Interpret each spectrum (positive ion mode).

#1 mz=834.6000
ion 60.0812: 0.023
ion 71.0731: 0.020
ion 86.0964: 0.313 = C5H12N+
ion 124.9998: 0.051 = C2H6O4P+
ion 146.9816: 0.292
ion 184.0733: 1.000 = C5H15NO4P+
ion 185.0768: 0.043
ion 651.5244: 0.025
ion 652.6038: 0.064 = C44H78NO2+
ion 776.6009: 0.034
Call: Lipid PC 40:6 (C48H84NO8P, [M+H]+); chains and positions are not fixed. Estimated probability 0.97. Eluted at 7.2 min.

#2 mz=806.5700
ion 60.0811: 0.024
ion 86.0963: 0.215 = C5H12N+
ion 95.0853: 0.022
ion 124.9997: 0.052 = C2H6O4P+
ion 146.9817: 0.238
ion 184.0732: 1.000 = C5H15NO4P+
ion 185.0768: 0.050
ion 625.5150: 0.021
Call: Lipid PC 38:6 (C46H80NO8P, [M+H]+); chains and positions are not fixed. Estimated probability 0.95. Eluted at 5.9 min.

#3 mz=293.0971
ion 57.0706: 0.031
ion 71.0861: 0.040
ion 86.0606: 0.041 = C4H8NO+
ion 95.0862: 0.030
ion 114.0561: 0.102
ion 132.0655: 0.660 = C5H10NO3+
ion 137.0612: 0.032
ion 160.0603: 1.000 = C6H10NO4+ from *CCN(CC(=O)O)CC(=O)O
ion 161.0652: 0.038
ion 247.0952: 0.034
Call: Level 2: EDTA | C10H16N2O8 | [M+H]+ | O=C(O)CN(CCN(CC(=O)O)CC(=O)O)CC(=O)O. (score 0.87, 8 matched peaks). Eluted at 4.1 min.

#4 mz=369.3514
ion 81.0699: 0.378 = C6H9+
ion 95.0854: 0.465 = C7H11+
ion 109.1011: 0.522 = C8H13+
ion 124.0870: 0.302
ion 135.1169: 0.546 = C10H15+
ion 147.1168: 0.827 = C11H15+
ion 149.1326: 0.260 = C11H17+
ion 161.1323: 0.577 = C12H17+
ion 175.1480: 0.274 = C13H19+
ion 369.3511: 1.000 = precursor
Call: The ion is C27H45+. Likely class: Steroids and steroid derivatives. Estimated probability 1.00. Eluted at 7.9 min.

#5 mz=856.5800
ion 57.0704: 0.065 = C4H9+
ion 67.0549: 0.042 = C5H7+
ion 71.0862: 0.043 = C5H11+
ion 86.0964: 0.626 = C5H12N+
ion 91.0547: 0.077 = C7H7+
ion 95.0863: 0.082 = C7H11+
ion 146.9817: 1.000 = C2H5NaO4P+
ion 184.0733: 0.412
ion 673.5130: 0.213
ion 674.5311: 0.098
Call: Lipid PC 40:6 (C48H84NO8P, [M+Na]+); chains and positions are not fixed. Estimated probability 0.91. Eluted at 7.5 min.

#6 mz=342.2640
ion 60.0811: 0.101 = C3H10N+
ion 85.0284: 1.000 = C4H5O2+
ion 86.0317: 0.038
ion 97.1011: 0.025
ion 144.1020: 0.032
ion 181.1584: 0.050 = C12H21O+
ion 184.0731: 0.035
ion 283.1896: 0.075 = C16H27O4+
ion 285.2057: 0.032
ion 342.2634: 0.317 = precursor
Call: CAR 12:1, C19H35NO4, [M+H]+; acylcarnitine by its class-specific fragments. The chain is known only by its carbons and double bonds. Eluted at 4.3 min.

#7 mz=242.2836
ion 57.0703: 0.105 = C4H9+
ion 71.0858: 0.078 = C5H11+
ion 85.1019: 0.046 = C6H13+
ion 100.1129: 0.008 = C6H14N+
ion 107.9679: 0.051
ion 142.1590: 0.067 = C9H20N+
ion 184.2084: 0.009
ion 186.2242: 0.042
ion 226.1825: 0.008
ion 242.2837: 1.000 = precursor
Call: The ion is C16H36N+. Likely class: Organonitrogen compounds. Estimated probability 0.99. Eluted at 7.1 min.

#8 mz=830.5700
ion 57.0702: 0.045 = C4H9+
ion 67.0544: 0.062 = C5H7+
ion 81.0699: 0.072 = C6H9+
ion 86.0964: 0.604 = C5H12N+
ion 95.0855: 0.083 = C7H11+
ion 146.9817: 1.000 = C2H5NaO4P+
ion 184.0734: 0.258
ion 647.5010: 0.135
ion 648.4978: 0.073
ion 649.5162: 0.111
Call: Likely formula C46H82NO8P ([M+Na]+, ion C46H82NNaO8P+). Likely class: Glycerophospholipids. Estimated probability 0.91. Eluted at 7.1 min.

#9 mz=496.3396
ion 60.0811: 0.045 = C3H10N+
ion 86.0963: 0.155 = C5H12N+
ion 104.1068: 0.815 = C5H14NO+
ion 105.1102: 0.052
ion 124.9997: 0.057 = C2H6O4P+
ion 184.0733: 1.000 = C5H15NO4P+
ion 185.0768: 0.059
ion 313.2723: 0.021
ion 478.3293: 0.055 = C24H49NO6P+
ion 496.3396: 0.131 = precursor
Call: Lipid: LPC 16:0 (C24H50NO7P, [M+H]+). Eluted at 5.2 min.

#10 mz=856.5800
ion 67.0549: 0.043 = C5H7+
ion 71.0863: 0.069 = C5H11+
ion 79.0547: 0.066 = C6H7+
ion 81.0705: 0.071 = C6H9+
ion 86.0964: 0.632 = C5H12N+
ion 91.0549: 0.078 = C7H7+
ion 146.9817: 1.000 = C2H5NaO4P+
ion 184.0733: 0.467
ion 673.5168: 0.148
ion 674.5337: 0.086
Call: Lipid PC 40:6 (C48H84NO8P, [M+Na]+); chains and positions are not fixed. Estimated probability 0.91. Eluted at 6.2 min.

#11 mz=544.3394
ion 60.0811: 0.065 = C3H10N+
ion 86.0964: 0.235 = C5H12N+
ion 104.1069: 0.934 = C5H14NO+
ion 105.1102: 0.058
ion 124.9998: 0.085 = C2H6O4P+
ion 184.0733: 1.000 = C5H15NO4P+
ion 185.0768: 0.062
ion 526.3295: 0.032
ion 544.3399: 0.068 = precursor
Call: Level 3: LPC 20:4 | C28H50NO7P | [M+H]+. Eluted at 5.0 min.

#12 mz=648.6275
ion 81.0706: 0.039
ion 82.0658: 0.034
ion 184.0754: 0.032
ion 252.2676: 0.101 = C17H34N+
ion 264.2411: 0.056
ion 264.2677: 1.000 = C18H34N+
ion 265.2709: 0.194
ion 282.2774: 0.103 = C18H36NO+
ion 337.2786: 0.040
ion 630.6258: 0.032
Call: ceramide; Cer 18:1;O2/24:1; C42H81NO3; [M+H]+. Double-bond positions are not determined. Eluted at 6.5 min.

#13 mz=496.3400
ion 71.0857: 0.075 = C5H11+
ion 86.0964: 0.140 = C5H12N+
ion 89.0596: 0.318
ion 104.1069: 0.728 = C5H14NO+
ion 133.0860: 0.176
ion 184.0733: 1.000 = C5H15NO4P+
ion 185.0770: 0.071
ion 283.1741: 0.075
ion 478.3290: 0.061 = C24H49NO6P+
ion 496.3396: 0.121 = precursor
Call: lysophosphatidylcholine; LPC 16:0; C24H50NO7P; [M+H]+. Eluted at 5.6 min.

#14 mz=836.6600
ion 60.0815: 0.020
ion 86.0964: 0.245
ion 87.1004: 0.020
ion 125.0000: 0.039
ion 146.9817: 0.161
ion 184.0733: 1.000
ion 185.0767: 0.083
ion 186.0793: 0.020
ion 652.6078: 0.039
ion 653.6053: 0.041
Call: No confident match or formula. Eluted at 6.5 min.

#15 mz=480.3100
ion 57.0338: 0.064 = C3H5O+
ion 60.0816: 0.048 = C3H10N+
ion 86.0963: 0.142 = C5H12N+
ion 104.1068: 0.567 = C5H14NO+
ion 125.0013: 0.045
ion 184.0733: 1.000 = C5H15NO4P+
ion 185.0768: 0.046
ion 339.2892: 0.089 = C21H39O3+
ion 429.3009: 0.064
ion 480.3094: 0.073 = precursor
Call: The ion is C23H47NO7P+. Likely class: Glycerophospholipids. Estimated probability 1.00. Eluted at 4.9 min.

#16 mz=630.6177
ion 69.0701: 0.396 = C5H9+
ion 81.0699: 0.358 = C6H9+
ion 83.0856: 0.322 = C6H11+
ion 93.0698: 0.290 = C7H9+
ion 95.0854: 0.346 = C7H11+
ion 264.2680: 0.546 = C18H34N+
ion 390.3805: 0.459
ion 612.6056: 1.000 = C42H78NO+
ion 613.6098: 0.604
ion 630.6181: 0.701 = precursor
Call: Fragments are those of a ceramide. Mass fits Cer 18:1;O2/24:1, C42H81NO3, as [M+H-H2O]+. Double-bond positions are not determined. Eluted at 7.5 min.

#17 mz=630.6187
ion 67.0550: 0.333 = C5H7+
ion 69.0700: 0.403 = C5H9+
ion 83.0863: 0.322 = C6H11+
ion 95.0853: 0.363 = C7H11+
ion 262.2520: 0.431 = C18H32N+
ion 264.2678: 0.447 = C18H34N+
ion 390.3717: 0.366 = C26H48NO+
ion 612.6056: 1.000 = C42H78NO+
ion 613.6101: 0.563
ion 630.6180: 0.667 = precursor
Call: Lipid: Cer 42:2;O2 (C42H81NO3, [M+H-H2O]+). Sum composition; the individual chains are not resolved. Eluted at 6.7 min.

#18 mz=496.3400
ion 60.0814: 0.031
ion 86.0964: 0.154 = C5H12N+
ion 87.0445: 0.038
ion 89.0601: 0.038
ion 104.1069: 0.743 = C5H14NO+
ion 109.1021: 0.026
ion 184.0732: 1.000 = C5H15NO4P+
ion 185.0790: 0.072
ion 478.3370: 0.068
ion 496.3419: 0.297 = precursor
Call: [M+H]+ of LPC 16:0, C24H50NO7P (rule-based lipid annotation). Branching and the place of the chain on the backbone are not determined. Eluted at 5.8 min.

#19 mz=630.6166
ion 67.0550: 0.239 = C5H7+
ion 69.0707: 0.296 = C5H9+
ion 81.0699: 0.306 = C6H9+
ion 83.0857: 0.282 = C6H11+
ion 107.0864: 0.207 = C8H11+
ion 264.2681: 0.645 = C18H34N+
ion 390.3722: 0.293 = C26H48NO+
ion 612.6072: 1.000 = C42H78NO+
ion 613.6122: 0.464
ion 630.6166: 0.563 = precursor
Call: Head-group and chain ions give ceramide: Cer 18:1;O2/24:1, C42H81NO3, [M+H-H2O]+. Double-bond positions are not determined. Eluted at 6.6 min.

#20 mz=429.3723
ion 57.0703: 0.160 = C4H9+
ion 71.0857: 0.138 = C5H11+
ion 149.0960: 0.094 = C10H13O+
ion 163.1116: 0.213 = C11H15O+
ion 165.0909: 1.000 = C10H13O2+
ion 166.0943: 0.123
ion 177.0910: 0.112 = C11H13O2+
ion 191.1066: 0.119 = C12H15O2+
ion 205.1223: 0.119 = C13H17O2+
ion 429.3723: 0.274 = precursor
Call: The ion is C29H49O2+. Likely class: Prenol lipids. Estimated probability 0.99. Eluted at 6.4 min.

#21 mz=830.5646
ion 67.0544: 0.057 = C5H7+
ion 71.0731: 0.049
ion 81.0699: 0.064 = C6H9+
ion 86.0964: 0.644 = C5H12N+
ion 95.0854: 0.078 = C7H11+
ion 146.9817: 1.000 = C2H5NaO4P+
ion 184.0732: 0.365
ion 647.4994: 0.141
ion 648.4976: 0.062
ion 649.5135: 0.078
Call: Likely formula C46H82NO8P ([M+Na]+, ion C46H82NNaO8P+). Likely class: Glycerophospholipids. Estimated probability 0.91. Eluted at 7.7 min.

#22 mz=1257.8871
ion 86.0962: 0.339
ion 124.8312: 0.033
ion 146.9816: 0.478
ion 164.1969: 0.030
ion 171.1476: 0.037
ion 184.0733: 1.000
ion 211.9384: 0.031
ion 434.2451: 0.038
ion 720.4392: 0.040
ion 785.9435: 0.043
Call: No annotation. Eluted at 6.3 min.

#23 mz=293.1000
ion 86.0606: 0.109 = C4H8NO+
ion 88.0397: 0.053 = C3H6NO2+
ion 95.0863: 0.039
ion 109.1019: 0.042
ion 114.0559: 0.043 = C5H8NO2+
ion 123.0817: 0.033
ion 132.0655: 0.667 = C5H10NO3+
ion 160.0603: 1.000 = C6H10NO4+ from *CCN(CC(=O)O)CC(=O)O
ion 161.0648: 0.055
ion 293.1021: 0.113
Call: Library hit: EDTA; C10H16N2O8; [M+H]+; O=C(O)CN(CCN(CC(=O)O)CC(=O)O)CC(=O)O. Regioisomers cannot be ruled out by MS2. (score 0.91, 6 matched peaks). Eluted at 4.3 min.

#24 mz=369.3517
ion 81.0699: 0.395 = C6H9+
ion 83.0854: 0.259 = C6H11+
ion 95.0854: 0.546 = C7H11+
ion 109.1011: 0.562 = C8H13+
ion 121.1011: 0.239 = C9H13+
ion 135.1168: 0.489 = C10H15+
ion 147.1168: 0.831 = C11H15+
ion 161.1323: 0.640 = C12H17+
ion 175.1482: 0.269 = C13H19+
ion 369.3511: 1.000 = precursor
Call: The ion is C27H45+. Estimated probability 1.00. Eluted at 8.1 min.

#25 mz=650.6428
ion 82.0659: 0.040
ion 252.2682: 0.103 = C17H34N+
ion 264.2407: 0.055
ion 264.2677: 1.000 = C18H34N+
ion 265.2713: 0.207
ion 282.2778: 0.113 = C18H36NO+
ion 632.6412: 0.034
Call: Lipid: Cer 18:1;O2/24:0 (C42H83NO3, [M+H]+). Double-bond positions are not determined. Eluted at 7.2 min.

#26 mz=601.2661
ion 243.1125: 0.086 = C14H15N2O2+
ion 255.1171: 0.041
ion 285.1227: 0.106 = C16H17N2O3+
ion 286.1298: 0.031
ion 299.1054: 0.052 = C21H15O2+
ion 299.1379: 1.000 = C17H19N2O3+
ion 300.1423: 0.265
ion 301.1214: 0.041 = C21H17O2+
ion 301.1574: 0.075 = C22H21O+
ion 303.1323: 0.140 = C16H19N2O4+
Call: The ion is C33H37N4O7+. Likely class: Tetrapyrroles and derivatives. Estimated probability 0.95. Eluted at 4.2 min.

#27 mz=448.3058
ion 145.1012: 0.464 = C11H13+
ion 149.1324: 0.196 = C11H17+
ion 309.2566: 1.000 = C23H33+
ion 310.2598: 0.309
ion 337.2520: 0.300 = C24H33O+
ion 355.2625: 0.634 = C24H35O2+
ion 356.2656: 0.185
ion 373.2742: 0.139 = C24H37O3+
ion 430.2950: 0.207 = C26H40NO4+
ion 448.3052: 0.367 = precursor
Call: The ion is C26H42NO5+. Likely class: Steroids and steroid derivatives. Estimated probability 1.00. Eluted at 4.1 min.

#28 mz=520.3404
ion 60.0811: 0.031
ion 86.0963: 0.119 = C5H12N+
ion 104.1068: 0.144 = C5H14NO+
ion 124.9997: 0.044 = C2H6O4P+
ion 184.0732: 1.000 = C5H15NO4P+
ion 185.0770: 0.051
Call: LPC 18:2, C26H50NO7P, [M+H]+; lysophosphatidylcholine by its class-specific fragments. The chain is known only by its carbons and double bonds. Eluted at 7.7 min.

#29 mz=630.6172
ion 67.0545: 0.255 = C5H7+
ion 69.0701: 0.284 = C5H9+
ion 81.0699: 0.222 = C6H9+
ion 83.0855: 0.217 = C6H11+
ion 95.0855: 0.242 = C7H11+
ion 264.2675: 1.000 = C18H34N+
ion 390.3731: 0.221 = C26H48NO+
ion 612.6091: 0.611 = C42H78NO+
ion 613.6084: 0.350
ion 630.6166: 0.376 = precursor
Call: Head-group and chain ions give ceramide: Cer 18:1;O2/24:1, C42H81NO3, [M+H-H2O]+. Double-bond positions are not determined. Eluted at 7.3 min.

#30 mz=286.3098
ion 55.0550: 0.039 = C4H7+
ion 57.0703: 0.500 = C4H9+
ion 69.0706: 0.039 = C5H9+
ion 71.0857: 0.391 = C5H11+
ion 72.0895: 0.040
ion 83.0862: 0.040 = C6H11+
ion 85.1012: 0.255 = C6H13+
ion 175.0152: 0.068
ion 201.0579: 0.039
ion 286.3094: 1.000 = precursor
Call: The ion is C18H40NO+. Estimated probability 1.00. Eluted at 5.5 min.

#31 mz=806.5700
ion 60.0811: 0.025
ion 86.0963: 0.213 = C5H12N+
ion 124.9998: 0.047 = C2H6O4P+
ion 146.9817: 0.225
ion 184.0732: 1.000 = C5H15NO4P+
ion 185.0767: 0.054
Call: Lipid PC 38:6 (C46H80NO8P, [M+H]+); chains and positions are not fixed. Estimated probability 0.96. Eluted at 5.7 min.

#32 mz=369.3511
ion 81.0699: 0.468 = C6H9+
ion 83.0855: 0.292 = C6H11+
ion 95.0854: 0.589 = C7H11+
ion 109.1011: 0.642 = C8H13+
ion 135.1167: 0.570 = C10H15+
ion 147.1167: 0.919 = C11H15+
ion 149.1324: 0.256 = C11H17+
ion 161.1322: 0.683 = C12H17+
ion 175.1480: 0.289 = C13H19+
ion 369.3509: 1.000 = precursor
Call: The ion is C27H45+. Likely class: Steroids and steroid derivatives. Estimated probability 1.00. Eluted at 6.8 min.

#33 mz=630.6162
ion 67.0544: 0.343 = C5H7+
ion 69.0700: 0.384 = C5H9+
ion 81.0700: 0.349 = C6H9+
ion 83.0857: 0.439 = C6H11+
ion 95.0855: 0.400 = C7H11+
ion 264.2676: 0.413 = C18H34N+
ion 390.3721: 0.366 = C26H48NO+
ion 612.6064: 1.000 = C42H78NO+
ion 613.6090: 0.657
ion 630.6187: 0.923 = precursor
Call: Cer 18:1;O2/24:1, C42H81NO3, [M+H-H2O]+; ceramide by its class-specific fragments. Double-bond positions are not determined. Eluted at 7.1 min.

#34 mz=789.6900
ion 60.0811: 0.026
ion 86.0963: 0.113 = C5H12N+
ion 124.9998: 0.050 = C2H6O4P+
ion 184.0732: 1.000 = C5H15NO4P+
ion 185.0768: 0.181
ion 186.0776: 0.068
Call: Likely formula C45H93N2O6P ([M+H]+, ion C45H94N2O6P+). Likely class: Sphingolipids. Estimated probability 0.96. Eluted at 5.4 min.

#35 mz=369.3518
ion 81.0699: 0.509 = C6H9+
ion 95.0854: 0.497 = C7H11+
ion 109.1010: 0.561 = C8H13+
ion 123.1167: 0.425 = C9H15+
ion 124.0870: 0.390
ion 135.1170: 0.606 = C10H15+
ion 147.1169: 0.825 = C11H15+
ion 149.1323: 0.277 = C11H17+
ion 161.1325: 0.678 = C12H17+
ion 369.3516: 1.000 = precursor
Call: The ion is C27H45+. Estimated probability 1.00. Eluted at 4.2 min.

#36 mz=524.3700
ion 60.0811: 0.044 = C3H10N+
ion 85.0282: 0.049 = C4H5O2+
ion 86.0963: 0.158 = C5H12N+
ion 104.1068: 0.769 = C5H14NO+
ion 105.1104: 0.053
ion 124.9997: 0.057 = C2H6O4P+
ion 184.0503: 0.028
ion 184.0732: 1.000 = C5H15NO4P+
ion 185.0766: 0.073
ion 506.3579: 0.042 = C26H53NO6P+
Call: [M+H]+ of LPC 18:0, C26H54NO7P (rule-based lipid annotation). Eluted at 5.6 min.

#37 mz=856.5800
ion 57.0702: 0.058 = C4H9+
ion 67.0544: 0.059 = C5H7+
ion 71.0857: 0.065 = C5H11+
ion 81.0699: 0.063 = C6H9+
ion 86.0963: 0.748 = C5H12N+
ion 95.0856: 0.064 = C7H11+
ion 146.9817: 1.000 = C2H5NaO4P+
ion 184.0733: 0.491
ion 673.5150: 0.153
ion 674.5184: 0.089
Call: Lipid PC 40:6 (C48H84NO8P, [M+Na]+); chains and positions are not fixed. Estimated probability 0.92. Eluted at 7.7 min.

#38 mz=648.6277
ion 67.0551: 0.021
ion 82.0658: 0.061 = C5H8N+
ion 184.0758: 0.059
ion 250.2562: 0.069
ion 262.2265: 0.060
ion 262.2520: 1.000 = C18H32N+
ion 263.2601: 0.221
ion 264.2687: 0.105 = C18H34N+
ion 280.2623: 0.103 = C18H34NO+
ion 630.6287: 0.023
Call: Likely formula C42H81NO3 ([M+H]+, ion C42H82NO3+). Estimated probability 0.95. Eluted at 6.7 min.

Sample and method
Species: Homo sapiens
Mass spectrometer: Q Exactive
Preparation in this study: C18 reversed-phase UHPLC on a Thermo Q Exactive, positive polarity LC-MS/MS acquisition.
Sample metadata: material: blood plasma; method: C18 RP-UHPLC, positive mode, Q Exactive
Dataset: ONR HumanStudy
